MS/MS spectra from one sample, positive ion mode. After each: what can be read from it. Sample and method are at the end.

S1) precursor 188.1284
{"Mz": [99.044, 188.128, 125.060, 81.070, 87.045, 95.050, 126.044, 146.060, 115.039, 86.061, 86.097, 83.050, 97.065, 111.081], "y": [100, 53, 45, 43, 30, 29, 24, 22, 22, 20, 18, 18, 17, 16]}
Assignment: The ion is C9H18NO3+. Confidence 0.97. RT 37 s.
Assigned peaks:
  188.128 C9H18NO3+ precursor
  125.060 C7H9O2+
  115.039 C5H7O3+
  111.081 C7H11O+
  99.044 C5H7O2+
  97.065 C6H9O+
  95.050 C6H7O+
  87.045 C4H7O2+
  83.050 C5H7O+
  81.070 C6H9+

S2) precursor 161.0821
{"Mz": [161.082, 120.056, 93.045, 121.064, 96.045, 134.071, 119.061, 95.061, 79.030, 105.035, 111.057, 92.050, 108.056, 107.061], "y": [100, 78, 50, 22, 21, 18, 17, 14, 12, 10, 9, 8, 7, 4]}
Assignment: The ion is C8H9N4+. Confidence 0.97. RT 8 s.
Assigned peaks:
  161.082 C8H9N4+ precursor
  134.071 C7H8N3+
  121.064 C6H7N3+•
  120.056 C6H6N3+
  119.061 C7H7N2+
  108.056 C5H6N3+
  107.061 C6H7N2+
  95.061 C5H7N2+
  93.045 C5H5N2+
  92.050 C6H6N+
  79.030 C4H3N2+

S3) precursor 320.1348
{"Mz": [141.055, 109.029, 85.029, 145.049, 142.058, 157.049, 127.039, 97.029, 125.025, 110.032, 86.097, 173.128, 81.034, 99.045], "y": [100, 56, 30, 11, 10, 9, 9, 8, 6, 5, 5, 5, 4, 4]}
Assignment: C13H22NO8+; most likely C13H18O8 as [M+NH4]+. No structure assigned. Likely class: Organooxygen compounds. Confidence 1.00. RT 33 s.
Assigned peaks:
  157.049 C7H9O4+
  145.049 C6H9O4+
  141.055 C7H9O3+
  127.039 C6H7O3+
  109.029 C6H5O2+
  97.029 C5H5O2+
  85.029 C4H5O2+
  81.034 C5H5O+
Structure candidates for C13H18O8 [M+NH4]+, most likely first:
  Methoxybenzenediol + O-Hex, COc1cc(O)ccc1OC1OC(CO)C(O)C(O)C1O (0.26)
  COc1cc(O)cc(OC2OC(CO)C(O)C(O)C2O)c1 (0.13)
  Tachioside, COc1cc(OC2OC(CO)C(O)C(O)C2O)ccc1O (0.12)
  COc1ccc(O)c(OC2OC(CO)C(O)C(O)C2O)c1 (0.07)
  COc1c(O)cccc1OC1OC(CO)C(O)C(O)C1O (0.06)
  other (0.36)

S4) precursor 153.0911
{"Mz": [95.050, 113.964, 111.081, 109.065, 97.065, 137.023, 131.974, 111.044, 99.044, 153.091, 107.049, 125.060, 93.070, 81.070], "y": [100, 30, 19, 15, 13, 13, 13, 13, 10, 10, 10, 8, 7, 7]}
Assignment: The ion is C9H13O2+. Confidence 1.00. RT 39 s.
Assigned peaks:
  153.091 C9H13O2+ precursor
  125.060 C7H9O2+
  111.081 C7H11O+
  111.044 C6H7O2+
  109.065 C7H9O+
  107.049 C7H7O+
  99.044 C5H7O2+
  97.065 C6H9O+
  95.050 C6H7O+
  93.070 C7H9+
  81.070 C6H9+

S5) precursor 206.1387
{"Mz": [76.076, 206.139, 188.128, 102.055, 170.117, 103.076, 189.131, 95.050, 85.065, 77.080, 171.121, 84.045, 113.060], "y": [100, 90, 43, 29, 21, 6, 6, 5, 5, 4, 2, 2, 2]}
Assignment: C9H19NO4, seen as [M+H]+. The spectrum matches Dexpanthenol, CC(C)(CO)C(O)C(=O)NCCCO (MSI level 2). (Fatty Acyls). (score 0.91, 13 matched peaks). RT 38 s.
Assigned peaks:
  206.139 C9H20NO4+ precursor
  188.128 C9H18NO3+
  170.117 C9H16NO2+
  113.060 C6H9O2+
  103.076 C5H11O2+ (piece *C(O)C(C)(C)CO)
  102.055 C4H8NO2+ (piece *C(=O)NCCCO)
  95.050 C6H7O+
  85.065 C5H9O+
  84.045 C4H6NO+
  76.076 C3H10NO+

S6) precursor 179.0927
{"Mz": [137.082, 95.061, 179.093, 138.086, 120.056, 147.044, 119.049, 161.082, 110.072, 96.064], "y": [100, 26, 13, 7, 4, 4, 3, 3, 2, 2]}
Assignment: The ion is C8H11N4O+. Confidence 1.00. RT 3 s.
Assigned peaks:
  179.093 C8H11N4O+ precursor
  137.082 C6H9N4+
  120.056 C6H6N3+
  95.061 C5H7N2+

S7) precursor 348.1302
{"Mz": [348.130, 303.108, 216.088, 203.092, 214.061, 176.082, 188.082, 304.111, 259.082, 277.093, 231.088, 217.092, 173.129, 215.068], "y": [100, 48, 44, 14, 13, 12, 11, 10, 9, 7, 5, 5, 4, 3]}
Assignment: Kinetin Riboside, OCC1OC(n2cnc3c(NCc4ccco4)ncnc32)C(O)C1O or a close isomer (C15H17N5O5, [M+H]+). Confidence 0.92. RT 33 s.
Assigned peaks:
  348.130 C15H18N5O5+ precursor
  303.108 C14H15N4O4+
  277.093 C12H13N4O4+
  259.082 C12H11N4O3+
  231.088 C11H11N4O2+
  216.088 C10H10N5O+
  214.061 C11H8N3O2+
  188.082 C10H10N3O+
  176.082 C9H10N3O+
Structure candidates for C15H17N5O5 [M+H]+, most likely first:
  Kinetin Riboside, OCC1OC(n2cnc3c(NCc4ccco4)ncnc32)C(O)C1O (0.49)
  CC#Cc1nc(N)c2c(C(N)=O)cn(C3OC(CO)C(O)C3O)c2n1 (0.06)
  other (0.45)

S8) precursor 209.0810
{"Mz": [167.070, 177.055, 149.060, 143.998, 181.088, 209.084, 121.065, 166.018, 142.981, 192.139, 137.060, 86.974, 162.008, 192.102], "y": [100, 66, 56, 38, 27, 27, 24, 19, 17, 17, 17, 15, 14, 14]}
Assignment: The ion is C11H13O4+. Confidence 1.00. RT 31 s.
Assigned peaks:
  177.055 C10H9O3+
  167.070 C9H11O3+
  149.060 C9H9O2+
  137.060 C8H9O2+
  121.065 C8H9O+

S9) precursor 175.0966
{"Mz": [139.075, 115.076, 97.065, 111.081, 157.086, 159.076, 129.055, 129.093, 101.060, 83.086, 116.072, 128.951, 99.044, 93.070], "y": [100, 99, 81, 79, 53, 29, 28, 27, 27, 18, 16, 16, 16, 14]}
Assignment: C8H15O4+; most likely C8H14O4 as [M+H]+. No structure assigned. Confidence 0.95. RT 35 s.
Assigned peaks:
  157.086 C8H13O3+
  139.075 C8H11O2+
  129.055 C6H9O3+
  115.076 C6H11O2+
  111.081 C7H11O+
  101.060 C5H9O2+
  99.044 C5H7O2+
  97.065 C6H9O+
  93.070 C7H9+
  83.086 C6H11+

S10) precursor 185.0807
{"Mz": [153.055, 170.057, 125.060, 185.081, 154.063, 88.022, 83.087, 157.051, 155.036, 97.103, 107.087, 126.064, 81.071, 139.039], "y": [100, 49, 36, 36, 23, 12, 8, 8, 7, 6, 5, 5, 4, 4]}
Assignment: C9H13O4+; most likely C9H12O4 as [M+H]+. No structure assigned. Likely class: Phenols. Confidence 0.99. RT 4 s.
Assigned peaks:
  185.081 C9H13O4+ precursor
  170.057 C8H10O4+•
  154.063 C8H10O3+•
  153.055 C8H9O3+
  139.039 C7H7O3+
  125.060 C7H9O2+

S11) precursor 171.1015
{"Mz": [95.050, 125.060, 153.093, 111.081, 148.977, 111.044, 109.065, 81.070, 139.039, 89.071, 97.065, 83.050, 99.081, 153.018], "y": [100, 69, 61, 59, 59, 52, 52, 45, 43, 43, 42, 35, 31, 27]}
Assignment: C9H15O3+; most likely C9H14O3 as [M+H]+. No structure assigned. Confidence 0.97. RT 36 s.
Assigned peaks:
  125.060 C7H9O2+
  111.081 C7H11O+
  111.044 C6H7O2+
  109.065 C7H9O+
  99.081 C6H11O+
  97.065 C6H9O+
  95.050 C6H7O+
  83.050 C5H7O+
  81.070 C6H9+

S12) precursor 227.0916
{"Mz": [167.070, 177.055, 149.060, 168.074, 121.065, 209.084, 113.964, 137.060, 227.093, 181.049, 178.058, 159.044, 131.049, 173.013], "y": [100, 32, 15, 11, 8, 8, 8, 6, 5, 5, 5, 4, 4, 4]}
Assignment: C11H15O5+; most likely C11H14O5 as [M+H]+. No structure assigned. Confidence 0.97. RT 31 s.
Assigned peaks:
  227.093 C11H15O5+ precursor
  181.049 C9H9O4+
  177.055 C10H9O3+
  167.070 C9H11O3+
  159.044 C10H7O2+
  149.060 C9H9O2+
  137.060 C8H9O2+
  121.065 C8H9O+

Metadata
Listed for the study as a whole: Homo sapiens, environmental samples
Instrument: Orbitrap (Q-Exactive)
Preparation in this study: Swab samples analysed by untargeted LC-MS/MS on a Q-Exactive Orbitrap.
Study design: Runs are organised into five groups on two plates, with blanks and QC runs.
This injection: material: swab
Accession: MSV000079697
